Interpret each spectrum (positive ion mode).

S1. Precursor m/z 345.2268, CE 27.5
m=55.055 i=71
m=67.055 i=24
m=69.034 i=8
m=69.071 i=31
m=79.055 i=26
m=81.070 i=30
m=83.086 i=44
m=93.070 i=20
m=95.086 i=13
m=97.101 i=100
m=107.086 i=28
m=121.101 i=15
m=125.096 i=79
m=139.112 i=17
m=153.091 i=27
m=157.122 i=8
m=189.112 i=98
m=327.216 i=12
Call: Ion C18H33O6+, likely [M+H]+ of C18H32O6; structure open.
Chance of each structure for C18H32O6 [M+H]+: O=C(O)CCCCCCCCOC(=O)CCCCCCCC(=O)O (in silico): 0.10; CCCCCCC(CC(=O)O)OC(=O)CCCCCCCC(=O)O (in silico): 0.03; other: 0.87
Peak formulas, by exact mass: 55.055: C4H7+; 67.055: C5H7+; 69.034: C4H5O+; 69.071: C5H9+; 79.055: C6H7+; 81.070: C6H9+; 83.086: C6H11+; 93.070: C7H9+; 95.086: C7H11+; 97.101: C7H13+; 107.086: C8H11+; 121.101: C9H13+; 125.096: C8H13O+; 139.112: C9H15O+; 153.091: C9H13O2+; 157.122: C9H17O2+; 189.112: C9H17O4+; 327.216: C18H31O5+ (H2O lost)

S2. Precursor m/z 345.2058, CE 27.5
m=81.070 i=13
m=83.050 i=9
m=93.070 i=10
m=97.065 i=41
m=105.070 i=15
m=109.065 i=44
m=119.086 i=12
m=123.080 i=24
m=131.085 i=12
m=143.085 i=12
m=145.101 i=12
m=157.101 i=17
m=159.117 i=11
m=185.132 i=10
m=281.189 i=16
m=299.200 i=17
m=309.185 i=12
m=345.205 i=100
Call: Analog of 4-Androsten-11beta-ol-3,17-dione (CC12CC(O)C3C(CCC4=CC(=O)CCC43C)C1CCC2=O); mass difference +42.0106, +C2H2O. 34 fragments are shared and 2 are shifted. Likely C21H28O4, observed as [M+H]+. The link is tentative.
Peak formulas, by exact mass: 81.070: C6H9+; 83.050: C5H7O+; 93.070: C7H9+; 97.065: C6H9O+; 105.070: C8H9+; 109.065: C7H9O+; 119.086: C9H11+; 123.080: C8H11O+; 131.085: C10H11+; 143.085: C11H11+; 145.101: C11H13+; 157.101: C12H13+; 159.117: C12H15+; 185.132: C14H17+; 345.205: C21H29O4+ (precursor)

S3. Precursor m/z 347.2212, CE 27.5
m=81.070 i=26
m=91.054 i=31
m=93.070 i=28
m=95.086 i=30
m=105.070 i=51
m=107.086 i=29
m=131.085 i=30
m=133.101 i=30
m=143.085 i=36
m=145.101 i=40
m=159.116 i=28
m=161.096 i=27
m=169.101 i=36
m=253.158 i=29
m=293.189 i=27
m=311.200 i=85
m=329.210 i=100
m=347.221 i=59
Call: Ion C21H31O4+, likely [M+H]+ of C21H30O4; structure open.
Peak formulas, by exact mass: 81.070: C6H9+; 91.054: C7H7+; 93.070: C7H9+; 95.086: C7H11+; 105.070: C8H9+; 107.086: C8H11+; 131.085: C10H11+; 133.101: C10H13+; 143.085: C11H11+; 145.101: C11H13+; 159.116: C12H15+; 161.096: C11H13O+; 169.101: C13H13+; 311.200: C21H27O2+ (2 H2O lost); 329.210: C21H29O3+ (H2O lost); 347.221: C21H31O4+ (precursor)

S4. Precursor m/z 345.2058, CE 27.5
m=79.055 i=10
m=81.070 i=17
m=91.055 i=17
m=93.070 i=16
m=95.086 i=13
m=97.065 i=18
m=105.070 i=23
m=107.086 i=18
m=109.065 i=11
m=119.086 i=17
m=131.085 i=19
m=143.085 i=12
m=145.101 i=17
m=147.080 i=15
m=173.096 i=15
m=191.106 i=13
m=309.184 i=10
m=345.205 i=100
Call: Ion C21H29O4+, likely [M+H]+ of C21H28O4; structure open.
Chance of each structure for C21H28O4 [M+H]+: 21-hydroxypregn-4-ene-3,11,20-trione, CC12CCC(=O)C=C1CCC1C2C(=O)CC2(C)C(C(=O)CO)CCC12: 0.38; C#CC1(O)CCC2C3C(O)C(O)C4=CC(=O)CCC4(C)C3CCC21C: 0.16; Neridienone b, CC12CCC(=O)C=C1C=CC1C2CC(=O)C2(C)C(C(O)CO)CCC12: 0.12; CC12CCC(=O)C=C1CC(O)C1C2=CCC2(C)C(C(=O)CO)CCC12: 0.11; other: 0.23
Peak formulas, by exact mass: 79.055: C6H7+; 81.070: C6H9+; 91.055: C7H7+; 93.070: C7H9+; 95.086: C7H11+; 97.065: C6H9O+; 105.070: C8H9+; 107.086: C8H11+; 109.065: C7H9O+; 119.086: C9H11+; 131.085: C10H11+; 143.085: C11H11+; 145.101: C11H13+; 147.080: C10H11O+; 173.096: C12H13O+; 191.106: C12H15O2+; 345.205: C21H29O4+ (precursor)

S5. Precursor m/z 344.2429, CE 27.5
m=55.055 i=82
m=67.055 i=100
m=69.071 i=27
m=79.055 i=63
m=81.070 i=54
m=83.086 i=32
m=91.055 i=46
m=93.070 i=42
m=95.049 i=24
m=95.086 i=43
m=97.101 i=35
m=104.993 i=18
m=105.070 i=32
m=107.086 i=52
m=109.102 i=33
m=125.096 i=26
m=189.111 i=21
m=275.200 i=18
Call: Ion C18H34NO5+, likely [M+NH4]+ of C18H30O5; structure open.
Peak formulas, by exact mass: 55.055: C4H7+; 67.055: C5H7+; 69.071: C5H9+; 79.055: C6H7+; 81.070: C6H9+; 83.086: C6H11+; 91.055: C7H7+; 93.070: C7H9+; 95.049: C6H7O+; 95.086: C7H11+; 97.101: C7H13+; 105.070: C8H9+; 107.086: C8H11+; 109.102: C8H13+; 125.096: C8H13O+; 189.111: C9H17O4+

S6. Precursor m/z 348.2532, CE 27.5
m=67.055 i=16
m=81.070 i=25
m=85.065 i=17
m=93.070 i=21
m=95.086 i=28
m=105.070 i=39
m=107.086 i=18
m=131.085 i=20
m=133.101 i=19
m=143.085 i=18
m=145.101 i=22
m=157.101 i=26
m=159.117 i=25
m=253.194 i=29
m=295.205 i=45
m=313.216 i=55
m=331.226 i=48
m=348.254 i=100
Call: Ion C21H34NO3+, likely [M+NH4]+ of C21H30O3; structure open.
Chance of each structure for C21H30O3 [M+NH4]+: 11alpha,12alpha-Epoxy-5beta-pregnane-3,20-dione, CC(=O)C1CCC2C3CCC4CC(=O)CCC4(C)C3C3OC3C12C: 0.39; 4beta,5beta-Epoxypregnane-3,20-dione, CC(=O)C1CCC2C3CCC45OC4C(=O)CCC5(C)C3CCC12C: 0.10; CC(=O)C1CC2OC23C2CCC4CC(=O)CCC4(C)C2CCC13C: 0.05; CC(=O)C1CCC2C3CC(=O)C4CC(=O)CCC4(C)C3CCC12C: 0.04; other: 0.42
Peak formulas, by exact mass: 67.055: C5H7+; 81.070: C6H9+; 85.065: C5H9O+; 93.070: C7H9+; 95.086: C7H11+; 105.070: C8H9+; 107.086: C8H11+; 131.085: C10H11+; 133.101: C10H13+; 143.085: C11H11+; 145.101: C11H13+; 157.101: C12H13+; 159.117: C12H15+; 253.194: C19H25+ (C2H9NO3 lost); 295.205: C21H27O+ (2 H2O + NH3 lost); 313.216: C21H29O2+ (H2O + NH3 lost); 331.226: C21H31O3+ (NH3 lost); 348.254: C21H34NO3+ (precursor)

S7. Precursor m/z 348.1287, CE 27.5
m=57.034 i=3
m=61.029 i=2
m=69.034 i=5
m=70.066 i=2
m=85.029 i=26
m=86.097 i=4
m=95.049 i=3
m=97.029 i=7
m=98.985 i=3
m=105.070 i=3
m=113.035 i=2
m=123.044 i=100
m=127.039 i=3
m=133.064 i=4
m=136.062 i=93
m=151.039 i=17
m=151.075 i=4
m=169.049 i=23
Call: Ion C14H22NO9+, likely [M+NH4]+ of C14H18O9; structure open.
Chance of each structure for C14H18O9 [M+NH4]+: O=C(O)Cc1ccc(O)cc1OC1OC(CO)C(O)C(O)C1O: 0.44; Phenylacetic acid + 2O, O-Hex, O=C(O)Cc1cc(O)ccc1OC1OC(CO)C(O)C(O)C1O: 0.17; O=C(O)Cc1ccc(O)c(OC2OC(CO)C(O)C(O)C2O)c1: 0.05; other: 0.34
Peak formulas, by exact mass: 69.034: C4H5O+; 85.029: C4H5O2+; 97.029: C5H5O2+; 123.044: C7H7O2+; 151.039: C8H7O3+; 151.075: C9H11O2+; 169.049: C8H9O4+

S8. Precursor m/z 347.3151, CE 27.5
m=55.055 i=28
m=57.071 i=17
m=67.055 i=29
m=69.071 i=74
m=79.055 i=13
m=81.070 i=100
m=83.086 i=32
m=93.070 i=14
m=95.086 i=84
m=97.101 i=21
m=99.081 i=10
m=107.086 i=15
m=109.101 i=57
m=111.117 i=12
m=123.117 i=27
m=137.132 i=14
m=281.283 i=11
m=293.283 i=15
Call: Ion C20H43O4+, likely [M+H]+ of C20H42O4; structure open.
Peak formulas, by exact mass: 55.055: C4H7+; 57.071: C4H9+; 67.055: C5H7+; 69.071: C5H9+; 79.055: C6H7+; 81.070: C6H9+; 83.086: C6H11+; 93.070: C7H9+; 95.086: C7H11+; 97.101: C7H13+; 99.081: C6H11O+; 107.086: C8H11+; 109.101: C8H13+; 111.117: C8H15+; 123.117: C9H15+; 137.132: C10H17+; 281.283: C19H37O+ (CH6O3 lost); 293.283: C20H37O+ (3 H2O lost)

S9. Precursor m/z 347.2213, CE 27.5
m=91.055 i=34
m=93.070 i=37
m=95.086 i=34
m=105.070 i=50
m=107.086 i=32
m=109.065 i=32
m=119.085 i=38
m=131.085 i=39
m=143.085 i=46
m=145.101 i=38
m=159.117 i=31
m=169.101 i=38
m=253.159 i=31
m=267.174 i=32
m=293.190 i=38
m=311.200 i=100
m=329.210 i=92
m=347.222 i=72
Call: Ion C21H31O4+, likely [M+H]+ of C21H30O4; structure open. Likely class: Steroids and steroid derivatives.
Chance of each structure for C21H30O4 [M+H]+: CC(=O)C1CCC2C3=CC(=O)C4CC(O)C(O)CC4(C)C3CCC12C: 0.07; CC(=O)C1CCC2(O)C3C(O)CC4=CC(=O)CCC4(C)C3CCC12C: 0.06; 6beta,11alpha-Dihydroxyprogesterone, CC(=O)C1CCC2C3CC(O)C4=CC(=O)CCC4(C)C3C(O)CC12C: 0.05; C=C1CCC(O)CC1=CC=C1CC(O)CC2(C)C1CCC2(O)C(C)=O: 0.03; other: 0.79
Peak formulas, by exact mass: 91.055: C7H7+; 93.070: C7H9+; 95.086: C7H11+; 105.070: C8H9+; 107.086: C8H11+; 109.065: C7H9O+; 119.085: C9H11+; 131.085: C10H11+; 143.085: C11H11+; 145.101: C11H13+; 159.117: C12H15+; 169.101: C13H13+; 253.159: C18H21O+ (C3H10O3 lost); 267.174: C19H23O+ (C2H8O3 lost); 293.190: C21H25O+ (3 H2O lost); 311.200: C21H27O2+ (2 H2O lost); 329.210: C21H29O3+ (H2O lost); 347.222: C21H31O4+ (precursor)

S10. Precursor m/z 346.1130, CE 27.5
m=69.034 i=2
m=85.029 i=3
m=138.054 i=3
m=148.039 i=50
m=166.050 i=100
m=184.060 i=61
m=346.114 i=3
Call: The ion is C14H20NO9+.
Peak formulas, by exact mass: 148.039: C8H6NO2+; 166.050: C8H8NO3+; 184.060: C8H10NO4+; 346.114: C14H20NO9+ (precursor)

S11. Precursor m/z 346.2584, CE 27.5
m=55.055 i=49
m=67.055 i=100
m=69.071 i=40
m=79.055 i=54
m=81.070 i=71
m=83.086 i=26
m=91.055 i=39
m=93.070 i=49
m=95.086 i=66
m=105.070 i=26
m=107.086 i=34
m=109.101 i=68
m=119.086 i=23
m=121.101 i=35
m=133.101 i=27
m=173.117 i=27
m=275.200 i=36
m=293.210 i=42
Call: Ion C18H36NO5+, likely [M+NH4]+ of C18H32O5; structure open.
Peak formulas, by exact mass: 55.055: C4H7+; 67.055: C5H7+; 69.071: C5H9+; 79.055: C6H7+; 81.070: C6H9+; 83.086: C6H11+; 91.055: C7H7+; 93.070: C7H9+; 95.086: C7H11+; 105.070: C8H9+; 107.086: C8H11+; 109.101: C8H13+; 119.086: C9H11+; 121.101: C9H13+; 133.101: C10H13+; 173.117: C9H17O3+; 275.200: C18H27O2+ (H9NO3 lost); 293.210: C18H29O3+ (2 H2O + NH3 lost)

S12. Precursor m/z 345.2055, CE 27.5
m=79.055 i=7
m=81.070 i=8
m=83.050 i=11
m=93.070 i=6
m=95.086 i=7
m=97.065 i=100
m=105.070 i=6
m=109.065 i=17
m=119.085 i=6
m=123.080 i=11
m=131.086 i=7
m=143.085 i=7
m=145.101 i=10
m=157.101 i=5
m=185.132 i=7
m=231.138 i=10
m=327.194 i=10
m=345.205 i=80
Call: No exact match. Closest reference: ethisterone, C#CC1(O)CCC2C3CC=C4CC(=O)CCC4(C)C3CCC21C ([M+H]+ 313.2162), shifted by +31.9898 (+O2). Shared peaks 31, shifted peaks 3. So [M+H]+ of C21H28O4. Reads as two more oxygens. The scaffold is a hypothesis.
Peak formulas, by exact mass: 79.055: C6H7+; 81.070: C6H9+; 83.050: C5H7O+; 93.070: C7H9+; 95.086: C7H11+; 97.065: C6H9O+; 105.070: C8H9+; 109.065: C7H9O+; 119.085: C9H11+; 123.080: C8H11O+; 131.086: C10H11+; 143.085: C11H11+; 145.101: C11H13+; 157.101: C12H13+; 185.132: C14H17+; 231.138: C15H19O2+; 345.205: C21H29O4+ (precursor)

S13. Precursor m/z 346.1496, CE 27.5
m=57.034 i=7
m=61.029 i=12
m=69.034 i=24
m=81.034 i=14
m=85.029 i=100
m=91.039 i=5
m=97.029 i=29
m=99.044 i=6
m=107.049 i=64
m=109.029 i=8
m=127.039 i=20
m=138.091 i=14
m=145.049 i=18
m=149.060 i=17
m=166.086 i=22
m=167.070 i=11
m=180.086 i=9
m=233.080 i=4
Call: The ion is C15H24NO8+.
Peak formulas, by exact mass: 57.034: C3H5O+; 61.029: C2H5O2+; 69.034: C4H5O+; 81.034: C5H5O+; 85.029: C4H5O2+; 91.039: C3H7O3+; 97.029: C5H5O2+; 99.044: C5H7O2+; 107.049: C7H7O+; 109.029: C6H5O2+; 127.039: C6H7O3+; 145.049: C6H9O4+; 149.060: C9H9O2+; 166.086: C9H12NO2+; 167.070: C9H11O3+; 180.086: C6H14NO5+; 233.080: C13H13O4+

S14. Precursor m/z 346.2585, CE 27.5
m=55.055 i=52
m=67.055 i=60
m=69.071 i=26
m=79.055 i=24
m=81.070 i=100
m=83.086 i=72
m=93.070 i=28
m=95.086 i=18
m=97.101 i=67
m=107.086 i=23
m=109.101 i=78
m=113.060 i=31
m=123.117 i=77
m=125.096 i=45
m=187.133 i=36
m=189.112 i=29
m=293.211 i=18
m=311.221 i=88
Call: Ion C18H36NO5+, likely [M+NH4]+ of C18H32O5; structure open.
Peak formulas, by exact mass: 55.055: C4H7+; 67.055: C5H7+; 69.071: C5H9+; 79.055: C6H7+; 81.070: C6H9+; 83.086: C6H11+; 93.070: C7H9+; 95.086: C7H11+; 97.101: C7H13+; 107.086: C8H11+; 109.101: C8H13+; 113.060: C6H9O2+; 123.117: C9H15+; 125.096: C8H13O+; 187.133: C10H19O3+; 189.112: C9H17O4+; 293.211: C18H29O3+ (2 H2O + NH3 lost); 311.221: C18H31O4+ (H2O + NH3 lost)

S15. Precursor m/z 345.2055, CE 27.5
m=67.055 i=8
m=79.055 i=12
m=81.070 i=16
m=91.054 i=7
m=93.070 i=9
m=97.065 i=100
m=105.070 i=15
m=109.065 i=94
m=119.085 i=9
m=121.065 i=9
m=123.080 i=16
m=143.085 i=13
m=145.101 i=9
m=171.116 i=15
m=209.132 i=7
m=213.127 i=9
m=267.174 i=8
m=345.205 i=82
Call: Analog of 21-hydroxyprogesterone64-85-7 (CC12CCC(=O)C=C1CCC1C2CCC2(C)C(C(=O)CO)CCC12); mass difference +13.9793, +O -H2. (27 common, 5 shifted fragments) Ion C21H29O4+, neutral C21H28O4. Suggests CH2 oxidized to a carbonyl. The formula is firmer than the structure.
Peak formulas, by exact mass: 67.055: C5H7+; 79.055: C6H7+; 81.070: C6H9+; 91.054: C7H7+; 93.070: C7H9+; 97.065: C6H9O+; 105.070: C8H9+; 109.065: C7H9O+; 119.085: C9H11+; 121.065: C8H9O+; 123.080: C8H11O+; 143.085: C11H11+; 145.101: C11H13+; 171.116: C13H15+; 345.205: C21H29O4+ (precursor)

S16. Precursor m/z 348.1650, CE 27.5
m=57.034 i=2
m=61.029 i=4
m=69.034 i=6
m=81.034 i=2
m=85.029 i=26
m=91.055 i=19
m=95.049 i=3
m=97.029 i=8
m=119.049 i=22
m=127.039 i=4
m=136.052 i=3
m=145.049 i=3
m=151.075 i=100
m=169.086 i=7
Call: Formula C15H22O8, ion [M+NH4]+. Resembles Homovanillyl alcohol 4-O-glucoside (COc1cc(CCO)ccc1OC1OC(CO)C(O)C(O)C1O) but not peak for peak; possibly an isomer.
Peak formulas, by exact mass: 81.034: C5H5O+; 85.029: C4H5O2+; 91.055: C7H7+; 119.049: C8H7O+; 145.049: C6H9O4+; 151.075: C9H11O2+; 169.086: C9H13O3+

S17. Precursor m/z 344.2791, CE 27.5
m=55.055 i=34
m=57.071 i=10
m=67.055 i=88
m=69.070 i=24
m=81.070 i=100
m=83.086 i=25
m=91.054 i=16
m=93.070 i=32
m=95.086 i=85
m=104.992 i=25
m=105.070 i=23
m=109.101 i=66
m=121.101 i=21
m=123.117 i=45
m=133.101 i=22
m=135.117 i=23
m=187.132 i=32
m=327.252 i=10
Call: Ion C19H38NO4+, likely [M+NH4]+ of C19H34O4; structure open.
Peak formulas, by exact mass: 55.055: C4H7+; 57.071: C4H9+; 67.055: C5H7+; 69.070: C5H9+; 81.070: C6H9+; 83.086: C6H11+; 91.054: C7H7+; 93.070: C7H9+; 95.086: C7H11+; 105.070: C8H9+; 109.101: C8H13+; 121.101: C9H13+; 123.117: C9H15+; 133.101: C10H13+; 135.117: C10H15+; 187.132: C10H19O3+

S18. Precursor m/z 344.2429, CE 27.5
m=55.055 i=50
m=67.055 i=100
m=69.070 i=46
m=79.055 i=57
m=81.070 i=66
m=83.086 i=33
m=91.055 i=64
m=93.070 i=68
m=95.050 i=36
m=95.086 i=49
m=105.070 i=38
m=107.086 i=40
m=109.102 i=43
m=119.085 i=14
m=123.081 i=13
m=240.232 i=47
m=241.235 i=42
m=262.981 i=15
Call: The ion is C18H34NO5+.
Peak formulas, by exact mass: 55.055: C4H7+; 67.055: C5H7+; 69.070: C5H9+; 79.055: C6H7+; 81.070: C6H9+; 83.086: C6H11+; 91.055: C7H7+; 93.070: C7H9+; 95.050: C6H7O+; 95.086: C7H11+; 105.070: C8H9+; 107.086: C8H11+; 109.102: C8H13+; 119.085: C9H11+; 123.081: C8H11O+; 240.232: C15H30NO+

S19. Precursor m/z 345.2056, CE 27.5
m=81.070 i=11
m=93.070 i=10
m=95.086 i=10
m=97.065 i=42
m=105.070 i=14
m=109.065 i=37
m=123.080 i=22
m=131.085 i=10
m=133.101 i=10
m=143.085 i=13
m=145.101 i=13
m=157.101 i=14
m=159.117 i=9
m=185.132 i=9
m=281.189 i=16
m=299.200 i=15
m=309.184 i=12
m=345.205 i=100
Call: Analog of 21-hydroxyprogesterone64-85-7 (CC12CCC(=O)C=C1CCC1C2CCC2(C)C(C(=O)CO)CCC12); mass difference +13.9793, +O -H2. (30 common, 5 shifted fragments) So [M+H]+ of C21H28O4. The scaffold is a hypothesis.
Peak formulas, by exact mass: 81.070: C6H9+; 93.070: C7H9+; 95.086: C7H11+; 97.065: C6H9O+; 105.070: C8H9+; 109.065: C7H9O+; 123.080: C8H11O+; 131.085: C10H11+; 133.101: C10H13+; 143.085: C11H11+; 145.101: C11H13+; 157.101: C12H13+; 159.117: C12H15+; 185.132: C14H17+; 345.205: C21H29O4+ (precursor)

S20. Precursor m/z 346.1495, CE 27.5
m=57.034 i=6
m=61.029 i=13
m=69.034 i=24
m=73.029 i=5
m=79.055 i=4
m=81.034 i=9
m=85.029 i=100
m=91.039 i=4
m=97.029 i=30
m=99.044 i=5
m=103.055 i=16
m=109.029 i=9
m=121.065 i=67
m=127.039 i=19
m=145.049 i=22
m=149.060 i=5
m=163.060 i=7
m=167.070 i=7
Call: Ion C15H24NO8+, likely [M+NH4]+ of C15H20O8; structure open.
Chance of each structure for C15H20O8 [M+NH4]+: 3-phenyllactyl-glucose, O=C(OC1OC(CO)C(O)C(O)C1O)C(O)Cc1ccccc1: 0.14; O=C(O)C(Cc1ccccc1)OC1OC(CO)C(O)C(O)C1O (in silico): 0.06; O=C(O)C(COC1OC(CO)C(O)C(O)C1O)c1ccccc1: 0.03; other: 0.77
Peak formulas, by exact mass: 57.034: C3H5O+; 61.029: C2H5O2+; 69.034: C4H5O+; 73.029: C3H5O2+; 79.055: C6H7+; 81.034: C5H5O+; 85.029: C4H5O2+; 91.039: C3H7O3+; 97.029: C5H5O2+; 99.044: C5H7O2+; 103.055: C8H7+; 109.029: C6H5O2+; 121.065: C8H9O+; 127.039: C6H7O3+; 145.049: C6H9O4+; 149.060: C9H9O2+; 163.060: C6H11O5+; 167.070: C9H11O3+

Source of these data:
Species named by the depositors: Crataegus pinnatifida
Acquired on: Q Exactive
Title: Reference metabolome of Crataegus pinnatifida, several tissues, redundant spectra removed
